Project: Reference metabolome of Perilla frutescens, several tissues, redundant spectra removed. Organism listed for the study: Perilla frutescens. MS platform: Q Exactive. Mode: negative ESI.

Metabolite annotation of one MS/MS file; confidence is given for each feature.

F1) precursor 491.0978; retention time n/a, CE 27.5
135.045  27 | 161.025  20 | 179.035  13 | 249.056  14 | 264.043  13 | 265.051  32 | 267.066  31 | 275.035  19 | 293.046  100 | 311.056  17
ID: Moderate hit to Salvianolic acid C, O=C(C=Cc1ccc(O)c2oc(-c3ccc(O)c(O)c3)cc12)OC(Cc1ccc(O)c(O)c1)C(=O)O; C26H20O10 as [M-H]-. The formula is firmer than the structure.

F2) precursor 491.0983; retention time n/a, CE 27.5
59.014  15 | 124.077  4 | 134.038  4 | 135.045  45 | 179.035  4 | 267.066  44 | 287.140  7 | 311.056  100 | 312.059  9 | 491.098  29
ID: Ion C26H19O10-, likely [M-H]- of C26H20O10; structure open.

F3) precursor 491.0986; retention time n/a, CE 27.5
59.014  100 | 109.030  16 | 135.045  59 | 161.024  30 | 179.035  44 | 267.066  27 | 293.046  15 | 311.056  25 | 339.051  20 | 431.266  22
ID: Composition C26H19O10-; not identified further.

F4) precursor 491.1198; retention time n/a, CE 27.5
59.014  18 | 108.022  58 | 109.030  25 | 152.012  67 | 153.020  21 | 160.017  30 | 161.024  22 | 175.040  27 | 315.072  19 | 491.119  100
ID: Composition C23H23O12-; not identified further.

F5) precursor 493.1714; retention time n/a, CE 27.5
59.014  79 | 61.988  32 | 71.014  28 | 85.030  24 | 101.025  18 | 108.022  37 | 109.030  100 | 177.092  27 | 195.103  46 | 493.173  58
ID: Composition C24H29O11-; not identified further.

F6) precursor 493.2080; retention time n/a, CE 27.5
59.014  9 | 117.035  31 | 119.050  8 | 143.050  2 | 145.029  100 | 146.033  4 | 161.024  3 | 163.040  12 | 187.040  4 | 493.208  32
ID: Ion C25H33O10-, likely [M-H]- of C25H34O10; structure open.

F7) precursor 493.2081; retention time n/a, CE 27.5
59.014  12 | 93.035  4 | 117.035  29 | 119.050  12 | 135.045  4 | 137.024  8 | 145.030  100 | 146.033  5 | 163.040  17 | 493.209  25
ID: Ion C25H33O10-, likely [M-H]- of C25H34O10; structure open.

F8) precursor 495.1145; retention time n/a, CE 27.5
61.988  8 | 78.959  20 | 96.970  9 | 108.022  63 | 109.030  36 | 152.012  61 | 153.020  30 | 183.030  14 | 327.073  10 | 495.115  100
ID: Composition C22H23O13-; not identified further. Class: Tannins.

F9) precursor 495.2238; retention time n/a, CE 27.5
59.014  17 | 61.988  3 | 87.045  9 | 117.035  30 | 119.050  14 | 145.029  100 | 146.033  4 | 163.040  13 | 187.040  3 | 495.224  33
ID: Ion C25H35O10-, likely [M-H]- of C25H36O10; structure open.

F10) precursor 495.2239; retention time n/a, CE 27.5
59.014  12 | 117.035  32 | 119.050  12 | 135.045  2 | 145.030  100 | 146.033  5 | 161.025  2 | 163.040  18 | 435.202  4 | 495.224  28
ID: Ion C25H35O10-, likely [M-H]- of C25H36O10; structure open.

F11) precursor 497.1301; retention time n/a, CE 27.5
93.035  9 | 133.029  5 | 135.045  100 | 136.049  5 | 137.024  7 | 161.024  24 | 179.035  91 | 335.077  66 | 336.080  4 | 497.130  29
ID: Ion C22H25O13-, likely [M-H]- of C22H26O13; structure open.

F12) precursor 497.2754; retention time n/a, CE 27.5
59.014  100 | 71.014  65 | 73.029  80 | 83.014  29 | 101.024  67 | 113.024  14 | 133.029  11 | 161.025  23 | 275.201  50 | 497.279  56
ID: Ion C26H41O9-, likely [M-H]- of C26H42O9; structure open.
